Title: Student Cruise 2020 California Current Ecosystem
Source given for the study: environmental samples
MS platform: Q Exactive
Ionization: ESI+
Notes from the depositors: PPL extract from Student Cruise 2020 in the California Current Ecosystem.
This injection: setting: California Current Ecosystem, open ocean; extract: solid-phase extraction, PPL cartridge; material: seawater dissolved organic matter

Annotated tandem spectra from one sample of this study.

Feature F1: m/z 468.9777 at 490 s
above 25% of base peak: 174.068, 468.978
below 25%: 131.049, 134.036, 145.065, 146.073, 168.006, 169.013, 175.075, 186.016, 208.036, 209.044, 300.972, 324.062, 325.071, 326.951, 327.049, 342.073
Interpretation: No confident match or formula.

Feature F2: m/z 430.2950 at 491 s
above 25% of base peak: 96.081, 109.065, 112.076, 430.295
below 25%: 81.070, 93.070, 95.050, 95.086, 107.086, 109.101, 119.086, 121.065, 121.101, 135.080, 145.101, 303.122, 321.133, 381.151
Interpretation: Ion formula C26H40NO4+; adduct and structure open. Confidence 1.00.
Assigned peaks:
430.295 = C26H40NO4+ (precursor)
145.101 = C11H13+
135.080 = C9H11O+
121.101 = C9H13+
121.065 = C8H9O+
119.086 = C9H11+
112.076 = C6H10NO+
109.101 = C8H13+
109.065 = C7H9O+
107.086 = C8H11+
96.081 = C6H10N+
95.086 = C7H11+
95.050 = C6H7O+
93.070 = C7H9+
81.070 = C6H9+

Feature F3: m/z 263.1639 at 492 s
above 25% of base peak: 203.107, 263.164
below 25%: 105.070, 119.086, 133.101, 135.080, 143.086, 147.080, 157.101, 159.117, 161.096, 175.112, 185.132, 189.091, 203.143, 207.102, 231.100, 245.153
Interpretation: Ion formula C16H23O3+; adduct and structure open. Confidence 1.00.
Assigned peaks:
263.164 = C16H23O3+ (precursor)
207.102 = C12H15O3+ loss of C4H8
203.143 = C14H19O+ loss of C2H4O2
203.107 = C13H15O2+ loss of C3H8O
189.091 = C12H13O2+ loss of C4H10O
185.132 = C14H17+ loss of C2H6O3
175.112 = C12H15O+ loss of C4H8O2
161.096 = C11H13O+ loss of C5H10O2
159.117 = C12H15+ loss of C4H8O3
157.101 = C12H13+ loss of C4H10O3
147.080 = C10H11O+ loss of C6H12O2
143.086 = C11H11+ loss of C5H12O3
135.080 = C9H11O+ loss of C7H12O2
133.101 = C10H13+ loss of C6H10O3
119.086 = C9H11+ loss of C7H12O3
105.070 = C8H9+ loss of C8H14O3

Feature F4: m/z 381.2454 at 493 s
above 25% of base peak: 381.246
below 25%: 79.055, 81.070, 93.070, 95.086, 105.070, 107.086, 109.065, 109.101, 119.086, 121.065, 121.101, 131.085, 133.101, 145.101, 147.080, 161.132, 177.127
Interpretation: Precursor ion composition C22H37O3S+; no structure assigned.
Assigned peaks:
381.246 = C22H37O3S+ (precursor)
177.127 = C12H17O+
161.132 = C12H17+
147.080 = C10H11O+
145.101 = C11H13+
133.101 = C10H13+
131.085 = C10H11+
121.101 = C9H13+
121.065 = C8H9O+
119.086 = C9H11+
109.101 = C8H13+
109.065 = C7H9O+
107.086 = C8H11+
105.070 = C8H9+
95.086 = C7H11+
93.070 = C7H9+
81.070 = C6H9+
79.055 = C6H7+

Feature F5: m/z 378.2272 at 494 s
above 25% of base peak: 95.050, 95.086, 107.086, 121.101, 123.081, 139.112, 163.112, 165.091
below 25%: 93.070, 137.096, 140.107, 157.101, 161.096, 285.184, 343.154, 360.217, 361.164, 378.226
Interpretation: Ion formula C21H32NO5+; adduct and structure open. Confidence 0.97.
Assigned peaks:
378.226 = C21H32NO5+ (precursor)
360.217 = C21H30NO4+ loss of H2O
165.091 = C10H13O2+
163.112 = C11H15O+
161.096 = C11H13O+
157.101 = C12H13+
140.107 = C8H14NO+
139.112 = C9H15O+
137.096 = C9H13O+
123.081 = C8H11O+
121.101 = C9H13+
107.086 = C8H11+
95.086 = C7H11+
95.050 = C6H7O+
93.070 = C7H9+

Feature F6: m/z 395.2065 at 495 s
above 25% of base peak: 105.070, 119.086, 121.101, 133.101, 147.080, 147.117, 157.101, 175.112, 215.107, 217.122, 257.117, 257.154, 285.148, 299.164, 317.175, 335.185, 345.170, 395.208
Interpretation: Tentative composition C21H31O7+. Confidence 0.75.
Assigned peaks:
395.208 = C21H31O7+ (precursor)
345.170 = C20H25O5+ loss of CH6O2
335.185 = C19H27O5+ loss of C2H4O2
317.175 = C19H25O4+ loss of C2H6O3
299.164 = C19H23O3+ loss of C2H8O4
285.148 = C18H21O3+ loss of C3H10O4
257.154 = C17H21O2+ loss of C4H10O5
217.122 = C14H17O2+ loss of C7H14O5
215.107 = C14H15O2+ loss of C7H16O5
175.112 = C12H15O+
157.101 = C12H13+
147.117 = C11H15+
147.080 = C10H11O+
133.101 = C10H13+
121.101 = C9H13+
119.086 = C9H11+
105.070 = C8H9+

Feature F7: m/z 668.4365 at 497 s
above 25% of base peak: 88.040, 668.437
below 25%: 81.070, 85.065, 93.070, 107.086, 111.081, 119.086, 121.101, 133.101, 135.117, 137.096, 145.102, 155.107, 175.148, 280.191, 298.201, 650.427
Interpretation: Ion formula C36H62NO10+; adduct and structure open. Confidence 0.99.
Assigned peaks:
668.437 = C36H62NO10+ (precursor)
650.427 = C36H60NO9+ loss of H2O
280.191 = C16H26NO3+
175.148 = C13H19+
155.107 = C9H15O2+
145.102 = C11H13+
137.096 = C9H13O+
135.117 = C10H15+
133.101 = C10H13+
121.101 = C9H13+
119.086 = C9H11+
111.081 = C7H11O+
107.086 = C8H11+
93.070 = C7H9+
88.040 = C3H6NO2+
85.065 = C5H9O+
81.070 = C6H9+

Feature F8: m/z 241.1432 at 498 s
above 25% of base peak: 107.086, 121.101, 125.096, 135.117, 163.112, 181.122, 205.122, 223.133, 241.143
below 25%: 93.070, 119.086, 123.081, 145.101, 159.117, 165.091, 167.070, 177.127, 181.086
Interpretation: Likely formula C13H20O4 ([M+H]+, ion C13H21O4+). Confidence 0.96.
Assigned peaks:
241.143 = C13H21O4+ (precursor)
223.133 = C13H19O3+ loss of H2O
205.122 = C13H17O2+ loss of 2 H2O
181.122 = C11H17O2+ loss of C2H4O2
181.086 = C10H13O3+ loss of C3H8O
177.127 = C12H17O+ loss of CH2O2 + H2O
167.070 = C9H11O3+ loss of C4H10O
165.091 = C10H13O2+ loss of C3H8O2
163.112 = C11H15O+ loss of C2H6O3
159.117 = C12H15+ loss of CH6O4
145.101 = C11H13+ loss of C2H8O4
135.117 = C10H15+ loss of C3H6O4
125.096 = C8H13O+ loss of C5H8O3
123.081 = C8H11O+ loss of C5H10O3
121.101 = C9H13+ loss of C4H8O4
119.086 = C9H11+ loss of C4H10O4
107.086 = C8H11+ loss of C5H10O4
93.070 = C7H9+ loss of C6H12O4

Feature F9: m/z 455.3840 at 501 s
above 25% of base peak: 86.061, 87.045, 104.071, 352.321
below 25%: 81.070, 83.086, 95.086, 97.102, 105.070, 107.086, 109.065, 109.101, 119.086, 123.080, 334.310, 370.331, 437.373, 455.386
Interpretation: Tentative composition C26H51N2O4+. Confidence 0.79.
Assigned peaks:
455.386 = C26H51N2O4+ (precursor)
352.321 = C22H42NO2+ loss of C4H9NO2
109.101 = C8H13+
104.071 = C4H10NO2+
97.102 = C7H13+
95.086 = C7H11+
87.045 = C4H7O2+
86.061 = C4H8NO+
81.070 = C6H9+

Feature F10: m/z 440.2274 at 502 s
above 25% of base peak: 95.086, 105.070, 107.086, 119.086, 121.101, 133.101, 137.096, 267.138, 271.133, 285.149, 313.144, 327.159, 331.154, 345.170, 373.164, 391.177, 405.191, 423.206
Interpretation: Likely formula C22H30O8 ([M+NH4]+, ion C22H34NO8+). Confidence 0.95.
Assigned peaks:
405.191 = C22H29O7+ loss of H2O + NH3
391.177 = C21H27O7+ loss of CH7NO
373.164 = C21H25O6+ loss of CH9NO2
345.170 = C20H25O5+ loss of C2H9NO3
331.154 = C19H23O5+ loss of C3H11NO3
327.159 = C20H23O4+ loss of C2H11NO4
313.144 = C19H21O4+ loss of C3H13NO4
137.096 = C9H13O+
133.101 = C10H13+
121.101 = C9H13+
119.086 = C9H11+
107.086 = C8H11+
105.070 = C8H9+
95.086 = C7H11+

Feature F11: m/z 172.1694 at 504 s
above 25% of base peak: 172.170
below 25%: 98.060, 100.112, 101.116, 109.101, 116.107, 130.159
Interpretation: Likely formula C10H21NO ([M+H]+, ion C10H22NO+). Likely class: Carboxylic acids and derivatives. Confidence 0.98.
Possible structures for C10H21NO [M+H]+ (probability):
N,N-Dibutylacetamide, CCCCN(CCCC)C(C)=O, p=17%
other, p=83%
Assigned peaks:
172.170 = C10H22NO+ (precursor)
130.159 = C8H20N+ loss of C2H2O
116.107 = C6H14NO+ loss of C4H8
109.101 = C8H13+ loss of C2H9NO
100.112 = C6H14N+ loss of C4H8O

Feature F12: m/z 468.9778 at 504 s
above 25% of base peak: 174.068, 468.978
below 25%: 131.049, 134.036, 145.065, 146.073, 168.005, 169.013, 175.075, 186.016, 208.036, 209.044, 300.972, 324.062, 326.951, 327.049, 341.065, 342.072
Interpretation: Not annotated.

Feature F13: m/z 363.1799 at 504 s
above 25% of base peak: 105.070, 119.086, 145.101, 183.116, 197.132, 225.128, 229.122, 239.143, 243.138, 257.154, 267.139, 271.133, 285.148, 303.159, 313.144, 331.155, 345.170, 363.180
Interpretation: Ion formula C20H27O6+; adduct and structure open. Confidence 1.00.
Assigned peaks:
363.180 = C20H27O6+ (precursor)
345.170 = C20H25O5+ loss of H2O
331.155 = C19H23O5+ loss of CH4O
313.144 = C19H21O4+ loss of CH6O2
303.159 = C18H23O4+ loss of C2H4O2
285.148 = C18H21O3+ loss of C2H6O3
271.133 = C17H19O3+ loss of C3H8O3
267.139 = C18H19O2+ loss of C2H8O4
257.154 = C17H21O2+ loss of C3H6O4
243.138 = C16H19O2+ loss of C4H8O4
239.143 = C17H19O+ loss of C3H8O5
225.128 = C16H17O+ loss of C4H10O5
197.132 = C15H17+ loss of C5H10O6
183.116 = C14H15+ loss of C6H12O6
145.101 = C11H13+
119.086 = C9H11+
105.070 = C8H9+

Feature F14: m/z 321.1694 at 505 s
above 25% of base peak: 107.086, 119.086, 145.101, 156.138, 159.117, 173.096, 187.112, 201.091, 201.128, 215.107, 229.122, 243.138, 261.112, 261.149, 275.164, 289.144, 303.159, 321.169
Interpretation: Likely formula C18H24O5 ([M+H]+, ion C18H25O5+). Confidence 0.90.
Assigned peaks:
321.169 = C18H25O5+ (precursor)
303.159 = C18H23O4+ loss of H2O
289.144 = C17H21O4+ loss of CH4O
275.164 = C17H23O3+ loss of CH2O2
261.149 = C16H21O3+ loss of C2H4O2
261.112 = C15H17O4+ loss of C3H8O
243.138 = C16H19O2+ loss of C2H6O3
229.122 = C15H17O2+ loss of C3H8O3
215.107 = C14H15O2+ loss of C4H10O3
201.128 = C14H17O+ loss of C4H8O4
201.091 = C13H13O2+ loss of C5H12O3
187.112 = C13H15O+ loss of C5H10O4
173.096 = C12H13O+ loss of C6H12O4
159.117 = C12H15+ loss of C6H10O5
145.101 = C11H13+ loss of C7H12O5
119.086 = C9H11+
107.086 = C8H11+

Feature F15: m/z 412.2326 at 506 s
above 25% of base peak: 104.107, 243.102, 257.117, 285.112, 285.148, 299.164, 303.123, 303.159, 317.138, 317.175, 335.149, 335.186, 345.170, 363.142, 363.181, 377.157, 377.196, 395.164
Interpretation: Ion formula C21H34NO7+; adduct and structure open. Confidence 0.99.
Assigned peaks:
377.196 = C21H29O6+ loss of H2O + NH3
363.181 = C20H27O6+ loss of CH7NO
345.170 = C20H25O5+ loss of CH9NO2
335.186 = C19H27O5+ loss of C2H7NO2
317.175 = C19H25O4+ loss of C2H9NO3
317.138 = C18H21O5+ loss of C3H13NO2
303.159 = C18H23O4+ loss of C3H11NO3
299.164 = C19H23O3+ loss of C2H11NO4

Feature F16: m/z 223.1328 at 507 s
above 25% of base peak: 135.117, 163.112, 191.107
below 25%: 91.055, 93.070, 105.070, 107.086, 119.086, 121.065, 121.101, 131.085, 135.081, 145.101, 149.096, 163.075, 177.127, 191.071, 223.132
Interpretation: Ion formula C13H19O3+; adduct and structure open. Confidence 1.00.
Assigned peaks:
223.132 = C13H19O3+ (precursor)
191.107 = C12H15O2+ loss of CH4O
163.112 = C11H15O+ loss of C2H4O2
149.096 = C10H13O+ loss of C3H6O2
145.101 = C11H13+ loss of C2H6O3
135.117 = C10H15+ loss of C3H4O3
135.081 = C9H11O+ loss of C4H8O2
121.101 = C9H13+ loss of C4H6O3
121.065 = C8H9O+ loss of C5H10O2
119.086 = C9H11+ loss of C4H8O3
107.086 = C8H11+ loss of C5H8O3
93.070 = C7H9+ loss of C6H10O3

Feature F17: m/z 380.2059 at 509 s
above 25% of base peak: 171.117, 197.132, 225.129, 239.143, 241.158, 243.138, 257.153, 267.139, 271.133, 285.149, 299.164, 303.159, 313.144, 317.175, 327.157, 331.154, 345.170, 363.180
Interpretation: Ion formula C20H30NO6+; adduct and structure open. Confidence 1.00.
Assigned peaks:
363.180 = C20H27O6+ loss of NH3
345.170 = C20H25O5+ loss of H2O + NH3
331.154 = C19H23O5+ loss of CH7NO
317.175 = C19H25O4+ loss of CH5NO2
313.144 = C19H21O4+ loss of CH9NO2
303.159 = C18H23O4+ loss of C2H7NO2
299.164 = C19H23O3+ loss of CH7NO3
285.149 = C18H21O3+ loss of C2H9NO3
271.133 = C17H19O3+ loss of C3H11NO3
267.139 = C18H19O2+ loss of C2H11NO4
243.138 = C16H19O2+ loss of C4H11NO4
171.117 = C13H15+

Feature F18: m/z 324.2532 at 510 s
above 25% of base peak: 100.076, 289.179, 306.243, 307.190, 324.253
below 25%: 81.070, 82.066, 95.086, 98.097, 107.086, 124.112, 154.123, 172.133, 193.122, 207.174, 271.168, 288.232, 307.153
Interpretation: Ion formula C19H34NO3+; adduct and structure open. Confidence 1.00.
Assigned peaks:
324.253 = C19H34NO3+ (precursor)
306.243 = C19H32NO2+ loss of H2O
207.174 = C14H23O+ loss of C5H11NO2
193.122 = C12H17O2+ loss of C7H17NO
172.133 = C9H18NO2+ loss of C10H16O
154.123 = C9H16NO+ loss of C10H18O2
124.112 = C8H14N+
107.086 = C8H11+
100.076 = C5H10NO+
98.097 = C6H12N+
95.086 = C7H11+
82.066 = C5H8N+
81.070 = C6H9+

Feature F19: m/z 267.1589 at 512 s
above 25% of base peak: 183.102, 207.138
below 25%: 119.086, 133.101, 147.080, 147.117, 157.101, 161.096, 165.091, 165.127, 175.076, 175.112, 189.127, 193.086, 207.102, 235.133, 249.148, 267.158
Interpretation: Ion formula C15H23O4+; adduct and structure open. Confidence 1.00.
Assigned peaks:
267.158 = C15H23O4+ (precursor)
249.148 = C15H21O3+ loss of H2O
235.133 = C14H19O3+ loss of CH4O
207.138 = C13H19O2+ loss of C2H4O2
207.102 = C12H15O3+ loss of C3H8O
189.127 = C13H17O+ loss of C2H6O3
183.102 = C10H15O3+ loss of C5H8O
175.112 = C12H15O+ loss of C3H8O3
165.091 = C10H13O2+ loss of C5H10O2
147.117 = C11H15+ loss of C4H8O4
147.080 = C10H11O+ loss of C5H12O3
133.101 = C10H13+ loss of C5H10O4
119.086 = C9H11+ loss of C6H12O4

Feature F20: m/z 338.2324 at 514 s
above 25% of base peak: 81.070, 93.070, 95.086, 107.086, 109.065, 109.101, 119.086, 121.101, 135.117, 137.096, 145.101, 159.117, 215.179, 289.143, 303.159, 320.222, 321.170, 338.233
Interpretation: Ion formula C19H32NO4+; adduct and structure open. Confidence 0.99.
Assigned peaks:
338.233 = C19H32NO4+ (precursor)
320.222 = C19H30NO3+ loss of H2O
159.117 = C12H15+ loss of C7H17NO4
145.101 = C11H13+ loss of C8H19NO4
137.096 = C9H13O+
135.117 = C10H15+
121.101 = C9H13+
119.086 = C9H11+
109.101 = C8H13+
109.065 = C7H9O+
107.086 = C8H11+
95.086 = C7H11+
93.070 = C7H9+
81.070 = C6H9+

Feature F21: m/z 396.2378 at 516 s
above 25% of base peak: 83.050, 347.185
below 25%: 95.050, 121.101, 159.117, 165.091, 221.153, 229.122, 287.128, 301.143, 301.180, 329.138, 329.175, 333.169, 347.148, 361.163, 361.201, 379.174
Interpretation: Likely formula C21H30O6 ([M+NH4]+, ion C21H34NO6+). Confidence 0.96.
Assigned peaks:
361.201 = C21H29O5+ loss of H2O + NH3
347.185 = C20H27O5+ loss of CH7NO
333.169 = C19H25O5+ loss of C2H9NO
329.175 = C20H25O4+ loss of CH9NO2
301.180 = C19H25O3+ loss of C2H9NO3
301.143 = C18H21O4+ loss of C3H13NO2
221.153 = C14H21O2+ loss of C7H13NO4
165.091 = C10H13O2+
159.117 = C12H15+
121.101 = C9H13+
95.050 = C6H7O+
83.050 = C5H7O+

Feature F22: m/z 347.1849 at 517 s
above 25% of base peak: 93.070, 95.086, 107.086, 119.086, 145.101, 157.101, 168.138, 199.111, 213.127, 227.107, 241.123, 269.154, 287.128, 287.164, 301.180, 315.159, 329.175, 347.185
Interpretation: Ion formula C20H27O5+; adduct and structure open. Confidence 1.00.
Assigned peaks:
347.185 = C20H27O5+ (precursor)
329.175 = C20H25O4+ loss of H2O
315.159 = C19H23O4+ loss of CH4O
301.180 = C19H25O3+ loss of CH2O2
287.164 = C18H23O3+ loss of C2H4O2
287.128 = C17H19O4+ loss of C3H8O
269.154 = C18H21O2+ loss of C2H6O3
241.123 = C16H17O2+ loss of C4H10O3
227.107 = C15H15O2+ loss of C5H12O3
213.127 = C15H17O+ loss of C5H10O4
157.101 = C12H13+ loss of C8H14O5
145.101 = C11H13+
119.086 = C9H11+
107.086 = C8H11+
95.086 = C7H11+
93.070 = C7H9+

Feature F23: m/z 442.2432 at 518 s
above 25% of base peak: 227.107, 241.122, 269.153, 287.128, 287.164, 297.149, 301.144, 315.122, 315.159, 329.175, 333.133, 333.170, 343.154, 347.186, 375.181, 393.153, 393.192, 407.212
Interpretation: Likely formula C22H32O8 ([M+NH4]+, ion C22H36NO8+). Confidence 0.97.
Assigned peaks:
393.192 = C21H29O7+ loss of CH7NO
375.181 = C21H27O6+ loss of CH9NO2
347.186 = C20H27O5+ loss of C2H9NO3
343.154 = C20H23O5+ loss of C2H13NO3
333.170 = C19H25O5+ loss of C3H11NO3
329.175 = C20H25O4+ loss of C2H11NO4
315.159 = C19H23O4+ loss of C3H13NO4
297.149 = C19H21O3+ loss of C3H15NO5
241.122 = C16H17O2+
227.107 = C15H15O2+

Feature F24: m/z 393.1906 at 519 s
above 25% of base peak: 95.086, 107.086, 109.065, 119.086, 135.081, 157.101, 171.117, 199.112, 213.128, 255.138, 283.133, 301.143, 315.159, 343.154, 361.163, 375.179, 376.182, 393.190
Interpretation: Unknown.

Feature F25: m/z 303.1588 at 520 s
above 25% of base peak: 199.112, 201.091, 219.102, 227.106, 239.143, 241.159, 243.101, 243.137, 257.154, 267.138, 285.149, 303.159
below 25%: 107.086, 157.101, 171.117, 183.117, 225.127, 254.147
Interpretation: Ion formula C18H23O4+; adduct and structure open. Confidence 1.00.
Assigned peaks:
303.159 = C18H23O4+ (precursor)
285.149 = C18H21O3+ loss of H2O
267.138 = C18H19O2+ loss of 2 H2O
257.154 = C17H21O2+ loss of CH2O2
241.159 = C17H21O+ loss of CH2O3
239.143 = C17H19O+ loss of CH2O2 + H2O
225.127 = C16H17O+ loss of C2H6O3
219.102 = C13H15O3+ loss of C5H8O
201.091 = C13H13O2+ loss of C5H10O2
199.112 = C14H15O+ loss of C4H8O3
183.117 = C14H15+ loss of C4H8O4
171.117 = C13H15+ loss of C5H8O4
157.101 = C12H13+ loss of C6H10O4
107.086 = C8H11+ loss of C10H12O4

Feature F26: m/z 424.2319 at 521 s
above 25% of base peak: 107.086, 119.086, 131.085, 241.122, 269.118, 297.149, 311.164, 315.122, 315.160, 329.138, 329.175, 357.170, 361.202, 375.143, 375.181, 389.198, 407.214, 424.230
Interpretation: Likely formula C22H30O7 ([M+NH4]+, ion C22H34NO7+). Confidence 0.94.
Assigned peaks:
424.230 = C22H34NO7+ (precursor)
389.198 = C22H29O6+ loss of H2O + NH3
375.181 = C21H27O6+ loss of CH7NO
361.202 = C21H29O5+ loss of CH5NO2
357.170 = C21H25O5+ loss of CH9NO2
329.175 = C20H25O4+ loss of C2H9NO3
329.138 = C19H21O5+ loss of C3H13NO2
315.160 = C19H23O4+ loss of C3H11NO3
297.149 = C19H21O3+ loss of C3H13NO4
131.085 = C10H11+
119.086 = C9H11+
107.086 = C8H11+

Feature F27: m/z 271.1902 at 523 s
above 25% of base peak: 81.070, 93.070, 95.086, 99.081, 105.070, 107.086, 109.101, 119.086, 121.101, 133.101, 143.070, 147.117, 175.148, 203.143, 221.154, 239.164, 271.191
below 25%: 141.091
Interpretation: Likely formula C15H26O4 ([M+H]+, ion C15H27O4+). Confidence 0.87.
Assigned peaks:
271.191 = C15H27O4+ (precursor)
239.164 = C14H23O3+ loss of CH4O
221.154 = C14H21O2+ loss of CH6O2
203.143 = C14H19O+ loss of CH8O3
175.148 = C13H19+ loss of C2H8O4
147.117 = C11H15+ loss of C4H12O4
143.070 = C7H11O3+ loss of C8H16O
141.091 = C8H13O2+ loss of C7H14O2
133.101 = C10H13+ loss of C5H14O4
121.101 = C9H13+ loss of C6H14O4
119.086 = C9H11+ loss of C6H16O4
109.101 = C8H13+ loss of C7H14O4
107.086 = C8H11+ loss of C7H16O4
105.070 = C8H9+ loss of C7H18O4
99.081 = C6H11O+ loss of C9H16O3
95.086 = C7H11+ loss of C8H16O4
93.070 = C7H9+ loss of C8H18O4
81.070 = C6H9+ loss of C9H18O4

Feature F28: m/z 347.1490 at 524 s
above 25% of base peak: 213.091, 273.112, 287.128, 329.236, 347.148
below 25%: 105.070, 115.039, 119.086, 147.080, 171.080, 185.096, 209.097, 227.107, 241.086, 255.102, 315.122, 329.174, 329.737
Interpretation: Ion formula C19H23O6+; adduct and structure open. May be an in-source fragment. Confidence 0.94.
Assigned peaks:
347.148 = C19H23O6+ (precursor)
315.122 = C18H19O5+ loss of CH4O
287.128 = C17H19O4+ loss of C2H4O2
273.112 = C16H17O4+ loss of C3H6O2
255.102 = C16H15O3+ loss of C3H8O3
241.086 = C15H13O3+ loss of C4H10O3
227.107 = C15H15O2+ loss of C4H8O4
213.091 = C14H13O2+ loss of C5H10O4
209.097 = C15H13O+ loss of C4H10O5
185.096 = C13H13O+ loss of C6H10O5
171.080 = C12H11O+ loss of C7H12O5
147.080 = C10H11O+
119.086 = C9H11+
115.039 = C5H7O3+
105.070 = C8H9+

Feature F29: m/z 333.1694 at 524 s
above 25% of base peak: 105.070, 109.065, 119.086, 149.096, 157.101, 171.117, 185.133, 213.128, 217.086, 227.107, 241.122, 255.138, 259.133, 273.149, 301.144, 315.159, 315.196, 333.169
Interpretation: Ion formula C19H25O5+; adduct and structure open. Confidence 0.99.
Assigned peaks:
333.169 = C19H25O5+ (precursor)
301.144 = C18H21O4+ loss of CH4O
273.149 = C17H21O3+ loss of C2H4O2
255.138 = C17H19O2+ loss of C2H6O3
227.107 = C15H15O2+ loss of C4H10O3
217.086 = C13H13O3+ loss of C6H12O2
213.128 = C15H17O+ loss of C4H8O4
185.133 = C14H17+ loss of C5H8O5
171.117 = C13H15+ loss of C6H10O5
157.101 = C12H13+ loss of C7H12O5
149.096 = C10H13O+ loss of C9H12O4
119.086 = C9H11+
109.065 = C7H9O+
105.070 = C8H9+
